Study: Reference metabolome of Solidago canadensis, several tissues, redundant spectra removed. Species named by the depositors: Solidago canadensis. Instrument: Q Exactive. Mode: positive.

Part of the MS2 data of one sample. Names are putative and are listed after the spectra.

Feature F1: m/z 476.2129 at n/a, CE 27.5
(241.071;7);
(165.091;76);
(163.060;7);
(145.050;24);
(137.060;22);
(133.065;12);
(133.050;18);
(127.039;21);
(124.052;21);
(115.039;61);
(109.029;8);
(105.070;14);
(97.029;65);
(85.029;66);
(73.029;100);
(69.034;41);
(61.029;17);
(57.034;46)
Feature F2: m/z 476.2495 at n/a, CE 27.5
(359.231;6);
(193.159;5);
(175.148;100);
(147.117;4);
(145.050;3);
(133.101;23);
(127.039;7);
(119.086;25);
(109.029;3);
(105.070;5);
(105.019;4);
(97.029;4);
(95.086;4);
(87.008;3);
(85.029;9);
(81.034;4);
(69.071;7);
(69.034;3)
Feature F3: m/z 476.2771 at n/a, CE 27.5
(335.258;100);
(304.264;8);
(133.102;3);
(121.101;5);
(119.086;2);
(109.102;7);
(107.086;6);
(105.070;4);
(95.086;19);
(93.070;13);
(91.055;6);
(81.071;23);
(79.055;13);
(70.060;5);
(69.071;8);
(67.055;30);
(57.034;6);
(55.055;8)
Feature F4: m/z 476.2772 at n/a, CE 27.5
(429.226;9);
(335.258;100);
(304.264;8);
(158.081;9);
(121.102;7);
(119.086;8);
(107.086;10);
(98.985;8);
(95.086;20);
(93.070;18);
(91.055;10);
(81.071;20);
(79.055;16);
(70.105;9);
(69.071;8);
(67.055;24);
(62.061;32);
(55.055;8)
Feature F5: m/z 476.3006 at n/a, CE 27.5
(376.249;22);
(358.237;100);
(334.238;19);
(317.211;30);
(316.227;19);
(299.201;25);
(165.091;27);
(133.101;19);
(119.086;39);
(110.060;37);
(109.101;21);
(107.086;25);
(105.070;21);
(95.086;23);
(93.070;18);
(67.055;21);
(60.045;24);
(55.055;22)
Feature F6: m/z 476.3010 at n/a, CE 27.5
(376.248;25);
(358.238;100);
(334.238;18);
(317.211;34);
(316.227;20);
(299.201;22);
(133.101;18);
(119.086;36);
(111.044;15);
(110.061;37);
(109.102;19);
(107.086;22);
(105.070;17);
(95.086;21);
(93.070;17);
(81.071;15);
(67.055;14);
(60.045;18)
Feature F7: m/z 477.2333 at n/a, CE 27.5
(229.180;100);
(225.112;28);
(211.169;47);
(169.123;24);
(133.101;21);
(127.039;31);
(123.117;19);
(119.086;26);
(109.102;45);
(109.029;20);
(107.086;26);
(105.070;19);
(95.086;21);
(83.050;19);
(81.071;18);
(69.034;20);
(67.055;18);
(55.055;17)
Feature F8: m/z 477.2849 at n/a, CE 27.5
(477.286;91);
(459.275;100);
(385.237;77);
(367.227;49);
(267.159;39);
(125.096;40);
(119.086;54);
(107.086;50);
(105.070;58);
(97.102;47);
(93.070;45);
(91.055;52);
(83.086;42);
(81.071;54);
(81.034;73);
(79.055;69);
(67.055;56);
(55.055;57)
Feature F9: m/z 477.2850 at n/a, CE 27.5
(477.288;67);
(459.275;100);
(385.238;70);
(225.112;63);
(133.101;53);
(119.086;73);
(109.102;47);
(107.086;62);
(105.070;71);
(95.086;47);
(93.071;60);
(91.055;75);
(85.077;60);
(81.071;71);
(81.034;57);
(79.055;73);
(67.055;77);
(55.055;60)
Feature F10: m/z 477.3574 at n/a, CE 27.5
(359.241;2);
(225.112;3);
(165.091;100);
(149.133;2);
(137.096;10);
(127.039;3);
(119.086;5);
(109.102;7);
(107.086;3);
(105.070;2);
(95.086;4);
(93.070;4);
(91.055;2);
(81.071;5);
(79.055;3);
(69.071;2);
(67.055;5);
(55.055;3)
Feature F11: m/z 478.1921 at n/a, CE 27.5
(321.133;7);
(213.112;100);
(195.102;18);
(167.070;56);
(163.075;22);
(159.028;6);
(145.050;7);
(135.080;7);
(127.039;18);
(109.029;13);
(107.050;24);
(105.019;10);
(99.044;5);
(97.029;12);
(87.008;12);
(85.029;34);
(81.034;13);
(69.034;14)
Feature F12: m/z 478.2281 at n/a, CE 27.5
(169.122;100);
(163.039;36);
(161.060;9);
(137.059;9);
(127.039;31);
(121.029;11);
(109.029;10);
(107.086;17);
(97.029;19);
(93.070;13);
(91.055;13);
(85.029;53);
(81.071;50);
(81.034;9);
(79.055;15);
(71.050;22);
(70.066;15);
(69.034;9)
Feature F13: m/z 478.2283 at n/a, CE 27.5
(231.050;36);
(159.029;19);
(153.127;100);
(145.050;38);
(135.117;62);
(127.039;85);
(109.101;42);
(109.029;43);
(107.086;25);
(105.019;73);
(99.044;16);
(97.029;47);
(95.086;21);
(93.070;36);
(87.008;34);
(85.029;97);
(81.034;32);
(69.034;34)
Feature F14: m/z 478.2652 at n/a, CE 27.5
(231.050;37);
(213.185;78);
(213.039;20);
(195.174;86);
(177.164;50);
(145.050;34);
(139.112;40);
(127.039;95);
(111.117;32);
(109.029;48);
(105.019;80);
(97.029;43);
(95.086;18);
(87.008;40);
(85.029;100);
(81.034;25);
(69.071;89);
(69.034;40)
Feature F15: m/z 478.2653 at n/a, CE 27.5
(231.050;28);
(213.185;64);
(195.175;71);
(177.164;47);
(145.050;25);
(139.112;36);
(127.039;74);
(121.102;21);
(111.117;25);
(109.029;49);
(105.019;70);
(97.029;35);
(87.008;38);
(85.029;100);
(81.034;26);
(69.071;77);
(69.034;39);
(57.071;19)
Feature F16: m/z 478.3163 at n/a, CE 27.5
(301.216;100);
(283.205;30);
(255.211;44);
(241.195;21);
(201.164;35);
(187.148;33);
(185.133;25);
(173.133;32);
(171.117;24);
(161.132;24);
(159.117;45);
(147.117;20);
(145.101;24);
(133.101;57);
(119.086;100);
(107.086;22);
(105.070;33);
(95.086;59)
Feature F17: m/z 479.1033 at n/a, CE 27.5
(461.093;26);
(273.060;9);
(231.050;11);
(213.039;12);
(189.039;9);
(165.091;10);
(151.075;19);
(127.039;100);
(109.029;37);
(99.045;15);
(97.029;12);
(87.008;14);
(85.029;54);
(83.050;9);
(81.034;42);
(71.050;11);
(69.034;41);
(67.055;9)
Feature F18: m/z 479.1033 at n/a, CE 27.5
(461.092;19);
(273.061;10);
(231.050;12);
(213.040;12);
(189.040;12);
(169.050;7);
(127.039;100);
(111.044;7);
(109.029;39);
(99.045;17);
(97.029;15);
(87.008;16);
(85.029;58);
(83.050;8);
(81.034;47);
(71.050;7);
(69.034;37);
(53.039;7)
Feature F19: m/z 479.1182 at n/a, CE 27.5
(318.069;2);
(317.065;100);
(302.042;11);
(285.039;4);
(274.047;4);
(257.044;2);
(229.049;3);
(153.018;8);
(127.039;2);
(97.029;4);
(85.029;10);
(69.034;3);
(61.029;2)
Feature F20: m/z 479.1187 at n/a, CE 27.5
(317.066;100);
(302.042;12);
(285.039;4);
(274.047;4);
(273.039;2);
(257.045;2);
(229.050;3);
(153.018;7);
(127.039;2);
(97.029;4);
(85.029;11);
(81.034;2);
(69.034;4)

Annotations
F1 (476.2129): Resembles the [M+NH4]+ spectrum of Glucopyranoside, 2-phenylethyl 2-O-beta-D-xylopyranosyl- (OCC1OC(OCCc2ccccc2)C(OC2OCC(O)C(O)C2O)C(O)C1O, m/z 434.2021); the precursor differs by +C2H2O. 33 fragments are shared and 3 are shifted. Ion C21H34NO11+, neutral C21H30O11. The formula is firmer than the structure.
Fragment ions: 57.034 = C3H5O+; 61.029 = C2H5O2+; 69.034 = C4H5O+; 73.029 = C3H5O2+; 85.029 = C4H5O2+; 97.029 = C5H5O2+; 105.070 = C8H9+; 109.029 = C6H5O2+; 115.039 = C5H7O3+; 127.039 = C6H7O3+; 133.050 = C5H9O4+; 145.050 = C6H9O4+; 163.060 = C6H11O5+; 241.071 = C11H13O6+
F2 (476.2495): Ion C22H38NO10+, likely [M+NH4]+ of C22H34O10; structure open. Likely class: Prenol lipids.
Fragment ions: 69.071 = C5H9+; 81.034 = C5H5O+; 85.029 = C4H5O2+; 97.029 = C5H5O2+; 105.019 = C3H5O4+; 105.070 = C8H9+; 119.086 = C9H11+; 127.039 = C6H7O3+; 133.101 = C10H13+; 175.148 = C13H19+; 193.159 = C13H21O+
F3 (476.2771): Level 3: LPE 18:3 | C23H42NO7P | [M+H]+. Double-bond position and branching are not determined.
Fragment ions: 55.055 = C4H7+; 57.034 = C3H5O+; 67.055 = C5H7+; 69.071 = C5H9+; 79.055 = C6H7+; 81.071 = C6H9+; 91.055 = C7H7+; 93.070 = C7H9+; 95.086 = C7H11+; 107.086 = C8H11+; 109.102 = C8H13+; 121.101 = C9H13+; 304.264 = C20H34NO+; 335.258 = C21H35O3+
F4 (476.2772): lysophosphatidylethanolamine; LPE 18:3; C23H42NO7P; [M+H]+.
Fragment ions: 55.055 = C4H7+; 62.061 = C2H8NO+; 67.055 = C5H7+; 69.071 = C5H9+; 79.055 = C6H7+; 81.071 = C6H9+; 91.055 = C7H7+; 93.070 = C7H9+; 95.086 = C7H11+; 98.985 = H4O4P+; 107.086 = C8H11+; 119.086 = C9H11+; 121.102 = C9H13+; 158.081 = C7H12NO3+; 304.264 = C20H34NO+; 335.258 = C21H35O3+
F5 (476.3006): Ion formula C27H42NO6+; adduct and structure open.
Fragment ions: 55.055 = C4H7+; 60.045 = C2H6NO+; 67.055 = C5H7+; 93.070 = C7H9+; 95.086 = C7H11+; 105.070 = C8H9+; 107.086 = C8H11+; 109.101 = C8H13+; 110.060 = C6H8NO+; 119.086 = C9H11+; 133.101 = C10H13+; 165.091 = C10H13O2+; 299.201 = C20H27O2+; 317.211 = C20H29O3+; 334.238 = C20H32NO3+; 358.237 = C22H32NO3+; 376.249 = C22H34NO4+
F6 (476.3010): Ion formula C27H42NO6+; adduct and structure open.
Fragment ions: 60.045 = C2H6NO+; 67.055 = C5H7+; 81.071 = C6H9+; 93.070 = C7H9+; 95.086 = C7H11+; 105.070 = C8H9+; 107.086 = C8H11+; 109.102 = C8H13+; 110.061 = C6H8NO+; 111.044 = C6H7O2+; 119.086 = C9H11+; 133.101 = C10H13+; 299.201 = C20H27O2+; 316.227 = C20H30NO2+; 317.211 = C20H29O3+; 334.238 = C20H32NO3+; 358.238 = C22H32NO3+; 376.248 = C22H34NO4+
F7 (477.2333): Ion C22H37O11+, likely [M+H]+ of C22H36O11; structure open.
Fragment ions: 55.055 = C4H7+; 67.055 = C5H7+; 69.034 = C4H5O+; 81.071 = C6H9+; 83.050 = C5H7O+; 95.086 = C7H11+; 105.070 = C8H9+; 107.086 = C8H11+; 109.029 = C6H5O2+; 109.102 = C8H13+; 119.086 = C9H11+; 123.117 = C9H15+; 127.039 = C6H7O3+; 133.101 = C10H13+; 169.123 = C10H17O2+; 211.169 = C13H23O2+; 225.112 = C12H17O4+; 229.180 = C13H25O3+
F8 (477.2849): Ion formula C27H41O7+; adduct and structure open. Confidence 0.95.
Fragment ions: 55.055 = C4H7+; 67.055 = C5H7+; 79.055 = C6H7+; 81.034 = C5H5O+; 81.071 = C6H9+; 83.086 = C6H11+; 91.055 = C7H7+; 93.070 = C7H9+; 97.102 = C7H13+; 105.070 = C8H9+; 107.086 = C8H11+; 119.086 = C9H11+; 125.096 = C8H13O+; 267.159 = C15H23O4+; 367.227 = C24H31O3+; 385.237 = C24H33O4+ (C3H8O3 lost); 459.275 = C27H39O6+ (H2O lost); 477.286 = C27H41O7+ (precursor)
F9 (477.2850): Ion formula C27H41O7+; adduct and structure open.
Fragment ions: 55.055 = C4H7+; 67.055 = C5H7+; 79.055 = C6H7+; 81.034 = C5H5O+; 81.071 = C6H9+; 91.055 = C7H7+; 93.071 = C7H9+; 95.086 = C7H11+; 105.070 = C8H9+; 107.086 = C8H11+; 109.102 = C8H13+; 119.086 = C9H11+; 133.101 = C10H13+; 225.112 = C12H17O4+; 385.238 = C24H33O4+ (C3H8O3 lost); 459.275 = C27H39O6+ (H2O lost); 477.288 = C27H41O7+ (precursor)
F10 (477.3574): Ion formula C29H49O5+; adduct and structure open. Likely class: Prenol lipids. Confidence 1.00.
Fragment ions: 67.055 = C5H7+; 81.071 = C6H9+; 109.102 = C8H13+; 119.086 = C9H11+; 137.096 = C9H13O+; 165.091 = C10H13O2+
F11 (478.1921): Ion C20H32NO12+, likely [M+NH4]+ of C20H28O12; structure open. Confidence 0.99.
Fragment ions: 69.034 = C4H5O+; 81.034 = C5H5O+; 85.029 = C4H5O2+; 87.008 = C3H3O3+; 97.029 = C5H5O2+; 99.044 = C5H7O2+; 105.019 = C3H5O4+; 107.050 = C7H7O+; 109.029 = C6H5O2+; 127.039 = C6H7O3+; 135.080 = C9H11O+; 145.050 = C6H9O4+; 159.028 = C6H7O5+; 163.075 = C10H11O2+; 167.070 = C9H11O3+; 195.102 = C11H15O3+; 213.112 = C11H17O4+; 321.133 = C17H21O6+
Structure candidates for C20H28O12 [M+NH4]+, most likely first: COc1cc(CCCO)cc(OC)c1OC1OC(COC(=O)CC(=O)O)C(O)C(O)C1O (in silico) 0.13; other 0.87
F12 (478.2281): Tentative composition C21H36NO11+. Confidence 0.84.
Fragment ions: 69.034 = C4H5O+; 71.050 = C4H7O+; 79.055 = C6H7+; 81.034 = C5H5O+; 81.071 = C6H9+; 85.029 = C4H5O2+; 91.055 = C7H7+; 93.070 = C7H9+; 97.029 = C5H5O2+; 107.086 = C8H11+; 109.029 = C6H5O2+; 121.029 = C7H5O2+; 127.039 = C6H7O3+; 137.059 = C8H9O2+; 161.060 = C10H9O2+; 163.039 = C9H7O3+; 169.122 = C10H17O2+
F13 (478.2283): Ion C21H36NO11+, likely [M+NH4]+ of C21H32O11; structure open. Confidence 0.97.
Fragment ions: 69.034 = C4H5O+; 81.034 = C5H5O+; 85.029 = C4H5O2+; 87.008 = C3H3O3+; 93.070 = C7H9+; 95.086 = C7H11+; 97.029 = C5H5O2+; 99.044 = C5H7O2+; 105.019 = C3H5O4+; 107.086 = C8H11+; 109.029 = C6H5O2+; 109.101 = C8H13+; 127.039 = C6H7O3+; 135.117 = C10H15+; 145.050 = C6H9O4+; 153.127 = C10H17O+; 159.029 = C6H7O5+; 231.050 = C9H11O7+
F14 (478.2652): Ion C22H40NO10+, likely [M+NH4]+ of C22H36O10; structure open. Confidence 0.94.
Fragment ions: 69.034 = C4H5O+; 69.071 = C5H9+; 81.034 = C5H5O+; 85.029 = C4H5O2+; 87.008 = C3H3O3+; 95.086 = C7H11+; 97.029 = C5H5O2+; 105.019 = C3H5O4+; 109.029 = C6H5O2+; 111.117 = C8H15+; 127.039 = C6H7O3+; 139.112 = C9H15O+; 145.050 = C6H9O4+; 177.164 = C13H21+; 195.174 = C13H23O+; 213.039 = C9H9O6+; 213.185 = C13H25O2+; 231.050 = C9H11O7+
F15 (478.2653): Ion C22H40NO10+, likely [M+NH4]+ of C22H36O10; structure open. Confidence 0.94.
Fragment ions: 57.071 = C4H9+; 69.034 = C4H5O+; 69.071 = C5H9+; 81.034 = C5H5O+; 85.029 = C4H5O2+; 87.008 = C3H3O3+; 97.029 = C5H5O2+; 105.019 = C3H5O4+; 109.029 = C6H5O2+; 111.117 = C8H15+; 121.102 = C9H13+; 127.039 = C6H7O3+; 139.112 = C9H15O+; 145.050 = C6H9O4+; 177.164 = C13H21+; 195.175 = C13H23O+; 213.185 = C13H25O2+; 231.050 = C9H11O7+
F16 (478.3163): Ion C27H44NO6+, likely [M+NH4]+ of C27H40O6; structure open. Likely class: Prenol lipids. Confidence 0.99.
Fragment ions: 95.086 = C7H11+; 105.070 = C8H9+; 107.086 = C8H11+; 119.086 = C9H11+; 133.101 = C10H13+; 145.101 = C11H13+; 147.117 = C11H15+; 159.117 = C12H15+; 161.132 = C12H17+; 171.117 = C13H15+; 173.133 = C13H17+; 185.133 = C14H17+; 187.148 = C14H19+; 201.164 = C15H21+; 255.211 = C19H27+; 283.205 = C20H27O+; 301.216 = C20H29O2+
F17 (479.1033): Tentative composition C18H23O15+. Confidence 0.56.
Fragment ions: 67.055 = C5H7+; 69.034 = C4H5O+; 71.050 = C4H7O+; 81.034 = C5H5O+; 83.050 = C5H7O+; 85.029 = C4H5O2+; 87.008 = C3H3O3+; 97.029 = C5H5O2+; 99.045 = C5H7O2+; 109.029 = C6H5O2+; 127.039 = C6H7O3+; 151.075 = C9H11O2+; 165.091 = C10H13O2+; 189.039 = C7H9O6+; 213.039 = C9H9O6+; 231.050 = C9H11O7+; 461.093 = C18H21O14+ (H2O lost)
F18 (479.1033): Tentative composition C18H23O15+. Confidence 0.77.
Fragment ions: 53.039 = C4H5+; 69.034 = C4H5O+; 71.050 = C4H7O+; 81.034 = C5H5O+; 83.050 = C5H7O+; 85.029 = C4H5O2+; 87.008 = C3H3O3+; 97.029 = C5H5O2+; 99.045 = C5H7O2+; 109.029 = C6H5O2+; 111.044 = C6H7O2+; 127.039 = C6H7O3+; 169.050 = C8H9O4+; 189.040 = C7H9O6+; 213.040 = C9H9O6+; 231.050 = C9H11O7+; 273.061 = C11H13O8+; 461.092 = C18H21O14+ (H2O lost)
F19 (479.1182): Isorhamnetin-3-O-glucoside, C22H22O12, [M+H]+, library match (level 2). SMILES COc1cc(-c2oc3cc(O)cc(O)c3c(=O)c2OC2OC(CO)C(O)C(O)C2O)ccc1O A positional isomer or stereoisomer could give the same spectrum. Compound class: Phenylpropanoids and polyketides / Flavonoids.
Fragment ions: 61.029 = C2H5O2+; 69.034 = C4H5O+; 85.029 = C4H5O2+; 97.029 = C5H5O2+; 127.039 = C6H7O3+; 153.018 = C7H5O4+; 229.049 = C13H9O4+; 257.044 = C14H9O5+; 285.039 = C15H9O6+; 302.042 = C15H10O7+•; 317.065 = C16H13O7+
F20 (479.1187): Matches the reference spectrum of Isorhamnetin-3-O-glucoside. Formula C22H22O12, ion [M+H]+, structure OC1C(CO)OC(Oc2c(-c3ccc(O)c(OC)c3)oc3cc(O)cc(O)c3c2=O)C(O)C1O. Stereochemistry is not determined. Belongs to Phenylpropanoids and polyketides > Flavonoids.
Fragment ions: 69.034 = C4H5O+; 81.034 = C5H5O+; 85.029 = C4H5O2+; 97.029 = C5H5O2+; 127.039 = C6H7O3+; 153.018 = C7H5O4+; 229.050 = C13H9O4+; 257.045 = C14H9O5+; 273.039 = C14H9O6+; 285.039 = C15H9O6+; 302.042 = C15H10O7+•; 317.066 = C16H13O7+
